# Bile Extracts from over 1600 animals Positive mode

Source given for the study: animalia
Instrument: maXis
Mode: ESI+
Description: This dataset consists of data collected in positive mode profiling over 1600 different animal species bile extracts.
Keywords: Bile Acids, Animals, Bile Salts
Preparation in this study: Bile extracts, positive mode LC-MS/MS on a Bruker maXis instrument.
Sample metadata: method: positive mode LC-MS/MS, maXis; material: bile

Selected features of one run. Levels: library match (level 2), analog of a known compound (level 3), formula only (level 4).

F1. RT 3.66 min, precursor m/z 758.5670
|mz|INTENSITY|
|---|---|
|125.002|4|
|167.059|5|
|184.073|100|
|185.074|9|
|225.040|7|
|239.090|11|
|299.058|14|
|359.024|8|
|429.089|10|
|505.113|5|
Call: Fragments are those of a phosphatidylcholine. Mass fits PC 34:2, C42H80NO8P, as [M+H]+.
Annotated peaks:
- m/z 184.073 C5H15NO4P+
- m/z 239.090 C12H15O5+

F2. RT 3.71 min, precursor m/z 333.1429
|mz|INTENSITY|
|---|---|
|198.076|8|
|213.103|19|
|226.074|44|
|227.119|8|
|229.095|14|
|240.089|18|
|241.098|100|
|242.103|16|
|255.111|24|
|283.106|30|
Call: Likely formula C17H20N2O5 ([M+H]+, ion C17H21N2O5+). (p = 0.92).
Annotated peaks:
- m/z 198.076 C9H12NO4+
- m/z 213.103 C13H13N2O+
- m/z 227.119 C14H15N2O+
- m/z 229.095 C13H13N2O2+
- m/z 241.098 C14H13N2O2+ loss of C3H8O3
- m/z 255.111 C15H15N2O2+ loss of C2H6O3
- m/z 283.106 C16H15N2O3+ loss of CH6O2

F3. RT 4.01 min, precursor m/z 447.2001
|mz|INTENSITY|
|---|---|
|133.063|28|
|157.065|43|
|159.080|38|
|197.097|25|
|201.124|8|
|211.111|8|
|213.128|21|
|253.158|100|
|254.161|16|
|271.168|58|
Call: Ion formula C24H31O8+; adduct and structure open. Class: Steroids and steroid derivatives. (p = 0.91).
Annotated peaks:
- m/z 133.063 C9H9O+
- m/z 157.065 C11H9O+
- m/z 159.080 C11H11O+
- m/z 197.097 C14H13O+
- m/z 211.111 C15H15O+
- m/z 213.128 C15H17O+
- m/z 253.158 C18H21O+
- m/z 271.168 C18H23O2+
Chance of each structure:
- 16-Glucuronide-estriol, CC12CCC3c4ccc(O)cc4CCC3C1CC(OC1OC(C(=O)O)C(O)C(O)C1O)C2O as [M+H-H2O]+ (30%)
- Estrone-3-(beta-D-glucuronide), CC12CCC3c4ccc(OC5OC(C(=O)O)C(O)C(O)C5O)cc4CCC3C1CCC2=O as [M+H]+ (21%)
- 16alpha,17alpha-estriol 17-O-(beta-glucuronate), CC12CCC3c4ccc(O)cc4CCC3C1CC(O)C2OC1OC(C(=O)O)C(O)C(O)C1O as [M+H-H2O]+ (20%)
- CC12CCC3c4ccc(O)cc4CCC3C1CCC2(O)OC1OC(C(=O)O)C(O)C(O)C1O as [M+H-H2O]+ (5%)
- something else (24%)

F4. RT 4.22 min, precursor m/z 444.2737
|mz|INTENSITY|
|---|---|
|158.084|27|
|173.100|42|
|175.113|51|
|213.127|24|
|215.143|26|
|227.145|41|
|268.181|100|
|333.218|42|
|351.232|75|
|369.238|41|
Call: Ion formula C26H38NO5+; adduct and structure open. Class: Steroids and steroid derivatives. (p = 0.97).
Annotated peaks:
- m/z 175.113 C12H15O+
- m/z 213.127 C15H17O+
- m/z 215.143 C15H19O+
- m/z 333.218 C24H29O+
- m/z 351.232 C24H31O2+ loss of C2H7NO3

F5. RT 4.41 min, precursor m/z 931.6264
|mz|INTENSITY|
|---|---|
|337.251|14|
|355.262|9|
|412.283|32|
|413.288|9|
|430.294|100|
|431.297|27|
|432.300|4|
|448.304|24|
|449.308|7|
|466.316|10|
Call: Ion formula C52H87N2O12+; adduct and structure open. Class: Steroids and steroid derivatives. (p = 1.00).
Annotated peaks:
- m/z 337.251 C24H33O+
- m/z 355.262 C24H35O2+
- m/z 412.283 C26H38NO3+
- m/z 430.294 C26H40NO4+
- m/z 448.304 C26H42NO5+
- m/z 466.316 C26H44NO6+
Chance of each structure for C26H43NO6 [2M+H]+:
- glycocholic acid, CC(CCC(=O)NCC(=O)O)C1CCC2C3C(O)CC4CC(O)CCC4(C)C3CC(O)C12C (30%)
- something else (70%)

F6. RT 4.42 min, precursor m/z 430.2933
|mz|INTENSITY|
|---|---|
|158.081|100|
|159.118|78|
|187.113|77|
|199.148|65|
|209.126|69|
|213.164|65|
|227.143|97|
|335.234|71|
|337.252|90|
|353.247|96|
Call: [M+H-2H2O]+ of C26H43NO6: glycocholic acid, CC(CCC(=O)NCC(=O)O)C1CCC2C3C(O)CC4CC(O)CCC4(C)C3CC(O)C12C, or an isomer much like it. Class: Steroids and steroid derivatives. (p = 0.93).
Annotated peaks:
- m/z 158.081 C7H12NO3+
- m/z 199.148 C15H19+
- m/z 213.164 C16H21+
- m/z 227.143 C16H19O+
- m/z 335.234 C24H31O+ loss of C2H9NO3
- m/z 337.252 C24H33O+ loss of C2H7NO3
- m/z 353.247 C24H33O2+ loss of C2H7NO2
Chance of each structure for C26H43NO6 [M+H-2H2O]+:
- glycocholic acid, CC(CCC(=O)NCC(=O)O)C1CCC2C3C(O)CC4CC(O)CCC4(C)C3CC(O)C12C (30%)
- glycohyocholic acid, CC(CCC(=O)NCC(=O)O)C1CCC2C3C(O)C(O)C4CC(O)CCC4(C)C3CCC12C (15%)
- something else (55%)

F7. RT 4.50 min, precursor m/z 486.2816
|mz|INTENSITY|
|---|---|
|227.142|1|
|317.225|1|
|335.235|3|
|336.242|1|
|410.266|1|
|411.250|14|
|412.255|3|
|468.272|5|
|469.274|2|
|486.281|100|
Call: Likely formula C26H41NO6 ([M+Na]+, ion C26H41NNaO6+). Class: Steroids and steroid derivatives. (p = 0.94).
Annotated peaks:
- m/z 411.250 C24H36NaO4+ loss of C2H5NO2
- m/z 468.272 C26H39NNaO5+ loss of H2O
- m/z 486.281 C26H41NNaO6+ precursor
Chance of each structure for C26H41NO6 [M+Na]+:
- 7-oxo-glycodeoxycholate, CC(CCC(=O)NCC(=O)O)C1CCC2C3C(=O)CC4CC(O)CCC4(C)C3CC(O)C12C (36%)
- something else (64%)

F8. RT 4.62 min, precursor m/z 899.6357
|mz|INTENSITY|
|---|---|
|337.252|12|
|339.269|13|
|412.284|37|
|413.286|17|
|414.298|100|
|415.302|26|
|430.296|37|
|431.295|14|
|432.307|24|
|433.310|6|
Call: Ion formula C52H87N2O10+; adduct and structure open. Class: Steroids and steroid derivatives. (p = 1.00).
Annotated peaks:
- m/z 337.252 C24H33O+
- m/z 339.269 C24H35O+
- m/z 412.284 C26H38NO3+
- m/z 414.298 C26H40NO3+
- m/z 430.296 C26H40NO4+
- m/z 431.295 C30H39O2+
Chance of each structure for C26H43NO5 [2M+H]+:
- Glycoursodeoxycholic acid, CC(CCC(=O)NCC(=O)O)C1CCC2C3C(O)CC4CC(O)CCC4(C)C3CCC12C (22%)
- Glycohyodeoxycholic acid, CC(CCC(=O)NCC(=O)O)C1CCC2C3CC(O)C4CC(O)CCC4(C)C3CCC12C (17%)
- something else (61%)

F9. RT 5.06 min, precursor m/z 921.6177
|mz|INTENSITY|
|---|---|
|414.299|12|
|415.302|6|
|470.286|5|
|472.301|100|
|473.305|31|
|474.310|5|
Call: Ion formula C52H86N2NaO10+; adduct and structure open. Class: Steroids and steroid derivatives. (p = 0.99)

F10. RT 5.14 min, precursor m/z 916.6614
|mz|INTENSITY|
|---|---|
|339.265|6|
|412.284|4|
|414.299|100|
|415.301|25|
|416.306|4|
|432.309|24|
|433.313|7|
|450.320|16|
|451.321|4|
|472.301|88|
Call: Ion formula C52H90N3O10+; adduct and structure open. This ion alone may not settle the call. (p = 0.94).
Annotated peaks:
- m/z 339.265 C19H35N2O3+
- m/z 412.284 C26H38NO3+

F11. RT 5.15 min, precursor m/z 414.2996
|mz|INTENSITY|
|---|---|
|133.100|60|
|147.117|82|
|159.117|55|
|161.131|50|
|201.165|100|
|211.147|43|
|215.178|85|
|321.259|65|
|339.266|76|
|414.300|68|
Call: Ion formula C26H40NO3+; adduct and structure open. Class: Steroids and steroid derivatives. (p = 1.00).
Annotated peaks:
- m/z 133.100 C10H13+
- m/z 147.117 C11H15+
- m/z 159.117 C12H15+
- m/z 161.131 C12H17+
- m/z 201.165 C15H21+
- m/z 211.147 C16H19+
- m/z 215.178 C16H23+
- m/z 321.259 C24H33+ loss of C2H7NO3
- m/z 339.266 C24H35O+ loss of C2H5NO2
- m/z 414.300 C26H40NO3+ precursor

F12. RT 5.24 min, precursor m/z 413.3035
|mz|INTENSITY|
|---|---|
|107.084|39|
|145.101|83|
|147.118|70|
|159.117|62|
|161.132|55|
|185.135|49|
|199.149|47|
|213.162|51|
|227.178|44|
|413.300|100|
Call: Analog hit: a known compound | CC(CCC(O)C(C)C(=O)O)C1CCC2C3C(O)CC4CC(O)CCC4(C)C3CCC12C | [M+H-2H2O]+ | delta -2.0157 | -H2. (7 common, 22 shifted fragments) That gives C27H41O3+. Treat the relationship as a lead only.
Annotated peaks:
- m/z 145.101 C11H13+
- m/z 147.118 C11H15+
- m/z 159.117 C12H15+
- m/z 161.132 C12H17+
- m/z 199.149 C15H19+
- m/z 213.162 C16H21+
- m/z 227.178 C17H23+
- m/z 413.300 C27H41O3+ precursor

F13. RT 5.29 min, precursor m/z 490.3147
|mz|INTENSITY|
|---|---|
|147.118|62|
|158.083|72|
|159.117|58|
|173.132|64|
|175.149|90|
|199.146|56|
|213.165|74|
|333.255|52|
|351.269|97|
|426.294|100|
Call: Ion formula C28H44NO6+; adduct and structure open. (p = 0.99).
Annotated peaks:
- m/z 159.117 C12H15+
- m/z 173.132 C13H17+
- m/z 175.149 C13H19+
- m/z 199.146 C15H19+
- m/z 213.165 C16H21+
- m/z 333.255 C25H33+
- m/z 351.269 C25H35O+

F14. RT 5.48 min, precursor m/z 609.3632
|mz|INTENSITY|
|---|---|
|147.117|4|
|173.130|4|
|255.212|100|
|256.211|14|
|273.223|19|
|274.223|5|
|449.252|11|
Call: Likely formula C33H52O10 ([M+H]+, ion C33H53O10+). Class: Steroids and steroid derivatives. (p = 0.98).
Annotated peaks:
- m/z 147.117 C11H15+
- m/z 255.212 C19H27+
- m/z 449.252 C25H37O7+

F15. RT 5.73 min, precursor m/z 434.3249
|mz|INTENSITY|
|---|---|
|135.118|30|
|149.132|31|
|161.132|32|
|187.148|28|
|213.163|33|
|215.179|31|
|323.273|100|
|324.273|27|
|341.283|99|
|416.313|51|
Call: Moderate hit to Glycolithocholic acid, CC(CCC(=O)NCC(=O)O)C1CCC2C3CCC4CC(O)CCC4(C)C3CCC12C; C26H43NO4 as [M+H]+. The formula is firmer than the structure. Compound class: Lipids and lipid-like molecules > Steroids and steroid derivatives.
Annotated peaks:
- m/z 135.118 C10H15+
- m/z 149.132 C11H17+
- m/z 161.132 C12H17+
- m/z 187.148 C14H19+
- m/z 213.163 C16H21+
- m/z 215.179 C16H23+
- m/z 323.273 C24H35+
- m/z 341.283 C24H37O+ loss of C2H7NO3
- m/z 416.313 C26H42NO3+ loss of H2O

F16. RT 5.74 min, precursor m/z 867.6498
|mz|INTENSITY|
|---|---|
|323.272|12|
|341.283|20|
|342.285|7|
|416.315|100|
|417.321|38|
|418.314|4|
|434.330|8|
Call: Ion formula C52H87N2O8+; adduct and structure open. Class: Steroids and steroid derivatives. (p = 0.98).
Annotated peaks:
- m/z 323.272 C24H35+
- m/z 341.283 C24H37O+
- m/z 416.315 C26H42NO3+
- m/z 417.321 C23H45O6+
- m/z 418.314 C22H44NO6+

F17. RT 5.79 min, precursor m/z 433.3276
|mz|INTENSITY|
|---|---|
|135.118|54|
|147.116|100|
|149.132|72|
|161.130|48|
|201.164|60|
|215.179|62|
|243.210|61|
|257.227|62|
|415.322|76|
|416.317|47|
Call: Best ion formula, uncertain: C27H45O4+. Class: Steroids and steroid derivatives. (p = 0.82).
Annotated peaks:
- m/z 135.118 C10H15+
- m/z 147.116 C11H15+
- m/z 149.132 C11H17+
- m/z 201.164 C15H21+
- m/z 215.179 C16H23+
- m/z 243.210 C18H27+
- m/z 257.227 C19H29+
- m/z 415.322 C27H43O3+ loss of H2O

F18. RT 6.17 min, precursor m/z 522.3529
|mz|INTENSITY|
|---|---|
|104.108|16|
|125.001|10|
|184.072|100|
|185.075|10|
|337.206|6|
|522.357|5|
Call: LPC 18:1, C26H52NO7P, [M+H]+; lysophosphatidylcholine by its class-specific fragments. The chain is known only by its carbons and double bonds.
Annotated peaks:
- m/z 104.108 C5H14NO+
- m/z 125.001 C2H6O4P+
- m/z 184.072 C5H15NO4P+
- m/z 522.357 C26H53NO7P+ precursor

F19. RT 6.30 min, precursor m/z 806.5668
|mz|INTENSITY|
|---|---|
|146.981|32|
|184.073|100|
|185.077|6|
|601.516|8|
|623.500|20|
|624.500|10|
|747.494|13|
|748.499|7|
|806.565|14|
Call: Likely formula C46H80NO8P ([M+H]+, ion C46H81NO8P+). Class: Glycerophospholipids. (p = 0.95).
Annotated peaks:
- m/z 184.073 C5H15NO4P+
- m/z 601.516 C39H69O4+
- m/z 747.494 C43H72O8P+ loss of C3H9N

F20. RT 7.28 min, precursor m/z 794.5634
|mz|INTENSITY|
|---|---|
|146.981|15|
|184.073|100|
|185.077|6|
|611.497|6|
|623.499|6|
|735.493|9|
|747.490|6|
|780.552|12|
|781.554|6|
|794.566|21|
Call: Likely formula C45H80NO8P ([M+H]+, ion C45H81NO8P+). Class: Glycerophospholipids. (p = 0.95).
Annotated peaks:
- m/z 184.073 C5H15NO4P+
- m/z 735.493 C42H72O8P+ loss of C3H9N
- m/z 780.552 C44H79NO8P+ loss of CH2

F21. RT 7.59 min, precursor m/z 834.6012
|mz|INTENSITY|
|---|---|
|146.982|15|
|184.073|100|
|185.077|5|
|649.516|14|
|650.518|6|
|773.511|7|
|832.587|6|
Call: Lipid PC 40:6 (C48H84NO8P, [M+H]+); chains and positions are not fixed. (p = 0.96).
Annotated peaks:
- m/z 184.073 C5H15NO4P+

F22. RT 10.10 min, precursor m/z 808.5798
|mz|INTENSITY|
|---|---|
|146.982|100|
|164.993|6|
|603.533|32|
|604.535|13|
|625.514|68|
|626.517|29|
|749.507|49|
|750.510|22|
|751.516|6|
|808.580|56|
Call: Ion formula C44H84NNaO8P+; adduct and structure open. Class: Glycerophospholipids. (p = 0.95).
Annotated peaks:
- m/z 749.507 C41H75NaO8P+ loss of C3H9N
- m/z 808.580 C44H84NNaO8P+ precursor

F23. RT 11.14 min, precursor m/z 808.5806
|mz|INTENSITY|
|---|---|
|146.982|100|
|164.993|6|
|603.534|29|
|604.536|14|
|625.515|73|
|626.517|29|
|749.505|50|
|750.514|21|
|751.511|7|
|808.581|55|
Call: Ion formula C44H84NNaO8P+; adduct and structure open. Class: Glycerophospholipids. (p = 0.95).
Annotated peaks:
- m/z 164.993 C2H7NaO5P+
- m/z 749.505 C41H75NaO8P+ loss of C3H9N
- m/z 808.581 C44H84NNaO8P+ precursor
